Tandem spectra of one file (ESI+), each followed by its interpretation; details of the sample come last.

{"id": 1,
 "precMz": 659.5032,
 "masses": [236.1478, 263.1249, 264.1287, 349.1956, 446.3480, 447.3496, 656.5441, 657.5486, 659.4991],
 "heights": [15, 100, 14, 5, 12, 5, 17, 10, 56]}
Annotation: Unassigned. Retention 1085 s.

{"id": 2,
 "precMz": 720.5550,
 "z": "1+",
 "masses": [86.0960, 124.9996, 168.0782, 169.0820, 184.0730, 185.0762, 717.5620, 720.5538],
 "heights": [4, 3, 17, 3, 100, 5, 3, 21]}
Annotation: PC 31:0, C39H78NO8P, [M+H]+; phosphatidylcholine by its class-specific fragments. Retention 1001 s.

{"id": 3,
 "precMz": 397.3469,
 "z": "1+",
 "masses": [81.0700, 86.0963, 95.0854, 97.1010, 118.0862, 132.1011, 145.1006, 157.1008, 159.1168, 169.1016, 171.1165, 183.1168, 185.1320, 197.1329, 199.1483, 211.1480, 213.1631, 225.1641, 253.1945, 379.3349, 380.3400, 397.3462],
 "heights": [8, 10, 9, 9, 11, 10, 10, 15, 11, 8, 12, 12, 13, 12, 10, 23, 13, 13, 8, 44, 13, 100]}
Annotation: Precursor ion composition C28H45O+; no structure assigned. Retention 978 s.

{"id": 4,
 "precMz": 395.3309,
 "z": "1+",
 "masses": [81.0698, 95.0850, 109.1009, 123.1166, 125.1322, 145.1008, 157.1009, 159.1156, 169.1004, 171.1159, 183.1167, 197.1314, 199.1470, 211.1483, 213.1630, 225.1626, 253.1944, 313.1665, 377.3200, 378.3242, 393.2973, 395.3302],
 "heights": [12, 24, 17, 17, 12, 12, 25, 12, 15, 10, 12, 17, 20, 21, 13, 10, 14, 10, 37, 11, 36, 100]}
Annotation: Composition C28H43O+; not identified further. Class: Steroids and steroid derivatives. Retention 915 s.

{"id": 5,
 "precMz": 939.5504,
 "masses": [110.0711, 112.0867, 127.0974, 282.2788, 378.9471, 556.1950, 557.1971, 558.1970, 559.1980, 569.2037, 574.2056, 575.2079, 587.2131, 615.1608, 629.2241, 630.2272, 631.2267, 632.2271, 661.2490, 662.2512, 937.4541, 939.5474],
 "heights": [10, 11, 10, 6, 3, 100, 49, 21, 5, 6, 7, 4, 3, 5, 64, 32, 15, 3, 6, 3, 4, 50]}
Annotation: No annotation. Retention 1016 s.

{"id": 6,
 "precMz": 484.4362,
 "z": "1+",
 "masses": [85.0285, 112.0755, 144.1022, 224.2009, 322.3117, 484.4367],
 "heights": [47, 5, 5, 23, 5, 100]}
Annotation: Composition C29H58NO4+; not identified further. Retention 912 s.

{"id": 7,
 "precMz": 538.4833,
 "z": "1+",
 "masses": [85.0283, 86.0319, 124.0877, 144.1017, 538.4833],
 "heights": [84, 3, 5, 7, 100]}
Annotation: Main product ions: 144.1017 C7H14NO2+, 85.0283 C4H5O2+. Composition C33H64NO4+; not identified further. Retention 999 s.

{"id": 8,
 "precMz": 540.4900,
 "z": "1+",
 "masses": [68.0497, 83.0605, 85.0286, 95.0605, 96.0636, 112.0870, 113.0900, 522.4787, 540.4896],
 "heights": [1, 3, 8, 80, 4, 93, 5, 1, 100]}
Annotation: Main product ions: 112.0870 C5H10N3+, 95.0605 C5H7N2+. Composition C35H62N3O+; not identified further. Retention 1036 s.

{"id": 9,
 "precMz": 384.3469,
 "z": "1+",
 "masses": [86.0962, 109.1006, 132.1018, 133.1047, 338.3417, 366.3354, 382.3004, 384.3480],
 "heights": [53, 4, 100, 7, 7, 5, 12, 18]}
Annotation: Ion C23H46NO3+, likely [M+H]+ of C23H45NO3; structure open. Retention 929 s.

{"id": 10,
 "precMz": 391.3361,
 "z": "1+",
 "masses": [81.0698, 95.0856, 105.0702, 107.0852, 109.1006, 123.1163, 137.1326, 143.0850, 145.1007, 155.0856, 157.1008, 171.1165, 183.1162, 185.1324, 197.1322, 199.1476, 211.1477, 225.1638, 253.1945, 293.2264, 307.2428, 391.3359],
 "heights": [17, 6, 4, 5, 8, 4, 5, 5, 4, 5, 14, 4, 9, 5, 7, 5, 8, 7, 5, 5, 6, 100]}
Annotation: Composition C29H43+; not identified further. Retention 961 s.

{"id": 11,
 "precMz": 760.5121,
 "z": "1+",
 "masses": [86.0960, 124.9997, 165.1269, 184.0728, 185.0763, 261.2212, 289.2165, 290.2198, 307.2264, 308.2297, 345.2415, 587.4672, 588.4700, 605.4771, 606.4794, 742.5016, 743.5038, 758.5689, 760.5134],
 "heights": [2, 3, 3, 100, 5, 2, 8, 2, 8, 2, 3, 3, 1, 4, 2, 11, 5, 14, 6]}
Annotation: Assigned ions: 742.5016 C40H73NO9P+, 307.2264 C19H31O3+, 184.0728 C5H15NO4P+. Lipid PS 34:2 (C40H74NO10P, [M+H]+); chains and positions are not fixed. Retention 909 s.

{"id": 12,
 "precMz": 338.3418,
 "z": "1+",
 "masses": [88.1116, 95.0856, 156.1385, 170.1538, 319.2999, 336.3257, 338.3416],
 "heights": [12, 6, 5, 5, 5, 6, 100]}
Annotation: Composition C22H44NO+; not identified further. Retention 966 s.
Structure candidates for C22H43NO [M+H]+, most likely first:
- N-pentylheptadec-9-enamide, CCCCCCCC=CCCCCCCCC(=O)NCCCCC (11%)
- something else (89%)

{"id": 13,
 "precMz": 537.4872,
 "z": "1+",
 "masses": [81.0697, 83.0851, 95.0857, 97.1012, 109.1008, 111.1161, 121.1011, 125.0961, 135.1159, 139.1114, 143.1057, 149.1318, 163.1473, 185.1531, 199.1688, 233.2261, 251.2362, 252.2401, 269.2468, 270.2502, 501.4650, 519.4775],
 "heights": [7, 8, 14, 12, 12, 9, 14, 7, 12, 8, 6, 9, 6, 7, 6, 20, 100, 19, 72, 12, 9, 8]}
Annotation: Peaks explained: 269.2468 C17H33O2+, 251.2362 C17H31O+, 233.2261 C17H29+. Composition C34H65O4+; not identified further. Retention 874 s.

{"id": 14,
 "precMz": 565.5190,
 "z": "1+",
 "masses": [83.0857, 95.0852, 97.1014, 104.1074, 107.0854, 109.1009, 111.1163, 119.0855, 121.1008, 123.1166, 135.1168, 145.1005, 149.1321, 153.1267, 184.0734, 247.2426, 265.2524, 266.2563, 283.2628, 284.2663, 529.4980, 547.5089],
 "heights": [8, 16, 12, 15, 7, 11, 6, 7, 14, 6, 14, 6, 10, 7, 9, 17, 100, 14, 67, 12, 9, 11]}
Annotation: Fragment formulas: 283.2628 C18H35O2+, 265.2524 C18H33O+, 247.2426 C18H31+, 95.0852 C7H11+. Composition C36H69O4+; not identified further. Retention 928 s.

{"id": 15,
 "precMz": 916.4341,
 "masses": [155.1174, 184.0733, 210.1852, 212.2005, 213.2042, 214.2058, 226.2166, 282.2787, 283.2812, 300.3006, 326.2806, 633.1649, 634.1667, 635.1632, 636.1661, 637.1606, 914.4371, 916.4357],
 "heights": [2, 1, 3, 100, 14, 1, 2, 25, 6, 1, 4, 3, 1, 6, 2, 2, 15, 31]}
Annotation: Unassigned. Retention 869 s.

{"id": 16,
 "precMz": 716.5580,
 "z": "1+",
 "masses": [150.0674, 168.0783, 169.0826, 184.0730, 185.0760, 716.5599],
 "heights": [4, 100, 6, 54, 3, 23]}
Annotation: ether phosphatidylcholine; PC O-32:2; C40H78NO7P; [M+H]+. Retention 991 s.

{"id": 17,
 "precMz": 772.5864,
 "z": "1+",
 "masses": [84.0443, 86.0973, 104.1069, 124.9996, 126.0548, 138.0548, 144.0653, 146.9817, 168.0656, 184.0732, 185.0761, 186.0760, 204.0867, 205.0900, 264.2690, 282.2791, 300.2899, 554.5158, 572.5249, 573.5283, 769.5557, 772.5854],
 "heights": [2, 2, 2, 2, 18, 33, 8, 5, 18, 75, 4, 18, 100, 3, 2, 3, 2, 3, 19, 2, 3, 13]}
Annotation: Ion C43H83NO8P+, likely [M+H]+ of C43H82NO8P; structure open. Class: Glycerophospholipids. Retention 1042 s.

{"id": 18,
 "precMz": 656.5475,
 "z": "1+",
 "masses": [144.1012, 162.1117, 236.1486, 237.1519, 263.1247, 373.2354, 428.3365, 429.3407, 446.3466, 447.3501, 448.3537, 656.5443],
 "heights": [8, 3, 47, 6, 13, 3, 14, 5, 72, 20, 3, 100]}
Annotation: Level 3: DGTS 28:0 | C38H73NO7 | [M+H]+. Retention 1076 s.

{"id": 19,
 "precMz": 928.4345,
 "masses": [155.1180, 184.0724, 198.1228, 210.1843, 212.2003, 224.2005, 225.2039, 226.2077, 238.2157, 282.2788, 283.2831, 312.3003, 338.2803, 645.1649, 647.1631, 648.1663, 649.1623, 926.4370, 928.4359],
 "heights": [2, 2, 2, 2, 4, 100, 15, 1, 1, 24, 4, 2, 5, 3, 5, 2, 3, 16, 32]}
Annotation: No annotation. Retention 873 s.

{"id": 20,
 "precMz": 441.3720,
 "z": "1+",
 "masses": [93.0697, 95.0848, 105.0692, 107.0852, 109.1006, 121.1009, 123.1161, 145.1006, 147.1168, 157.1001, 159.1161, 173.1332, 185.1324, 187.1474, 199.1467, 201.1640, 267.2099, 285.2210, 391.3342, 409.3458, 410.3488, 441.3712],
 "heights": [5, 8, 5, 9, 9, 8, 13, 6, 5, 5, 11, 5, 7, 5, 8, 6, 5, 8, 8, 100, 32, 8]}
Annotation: Composition C30H49O2+; not identified further. Retention 876 s.

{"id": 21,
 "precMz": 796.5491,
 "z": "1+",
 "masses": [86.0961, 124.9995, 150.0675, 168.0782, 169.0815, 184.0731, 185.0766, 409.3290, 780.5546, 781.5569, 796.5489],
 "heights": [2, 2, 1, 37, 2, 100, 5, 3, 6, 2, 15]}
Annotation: Ion C44H79NO9P+, likely [M+H]+ of C44H78NO9P; structure open. Class: Glycerophospholipids. Retention 953 s.

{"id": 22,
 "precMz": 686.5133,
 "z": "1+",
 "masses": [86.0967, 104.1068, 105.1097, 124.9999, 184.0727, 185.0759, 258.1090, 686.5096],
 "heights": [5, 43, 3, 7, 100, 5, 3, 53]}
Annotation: [M+H]+ of PC O-30:3, C38H72NO7P (rule-based lipid annotation). Retention 1069 s.

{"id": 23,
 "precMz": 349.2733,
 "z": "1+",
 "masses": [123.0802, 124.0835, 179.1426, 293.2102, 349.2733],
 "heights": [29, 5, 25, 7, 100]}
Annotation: Composition C22H37O3+; not identified further. Retention 874 s.
Structure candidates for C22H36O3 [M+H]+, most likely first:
- CCCC=Cc1oc(CCCCCCCCCCC(=O)O)c(C)c1C (13%)
- something else (87%)

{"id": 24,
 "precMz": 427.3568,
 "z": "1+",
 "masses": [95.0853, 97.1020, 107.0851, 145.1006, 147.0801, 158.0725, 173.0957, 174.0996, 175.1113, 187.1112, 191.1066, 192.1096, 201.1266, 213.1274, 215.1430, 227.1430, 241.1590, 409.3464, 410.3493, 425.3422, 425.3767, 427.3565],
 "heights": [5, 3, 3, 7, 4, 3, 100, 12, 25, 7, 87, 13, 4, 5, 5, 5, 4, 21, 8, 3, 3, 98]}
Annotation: Ion C29H47O2+, likely [M+H]+ of C29H46O2; structure open. Class: Steroids and steroid derivatives. Retention 975 s.
Structure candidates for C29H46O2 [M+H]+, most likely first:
- CCC(CCC(C)C1CCC2C3=C(CCC21C)C1(C)CCC(O)CC1=CC3=O)C(C)C (31%)
- something else (69%)

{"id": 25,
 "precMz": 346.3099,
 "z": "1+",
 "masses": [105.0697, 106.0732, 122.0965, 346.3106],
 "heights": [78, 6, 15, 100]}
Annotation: Fragments: 122.0965 C8H12N+, 105.0697 C8H9+. Ion C23H40NO+, likely [M+H]+ of C23H39NO; structure open. Retention 924 s.
Structure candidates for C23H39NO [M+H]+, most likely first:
- N-(2-phenylethyl)pentadecanamide, CCCCCCCCCCCCCCC(=O)NCCc1ccccc1 (5%)
- something else (95%)

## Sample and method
Sample origin: Iotrochota (sponge)
Preparation in this study: Freeze-dried sponge tissue extracted in dichloromethane-methanol 1:1, resuspended in methanol; C18 reversed-phase UPLC, Bruker ImpactII Qq-TOF, positive ESI, data-dependent MS/MS.
Method: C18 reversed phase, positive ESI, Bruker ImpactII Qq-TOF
Extract: dichloromethane-methanol (1:1)
Material: frozen sponge tissue
Setting: Solomon Islands
Dataset: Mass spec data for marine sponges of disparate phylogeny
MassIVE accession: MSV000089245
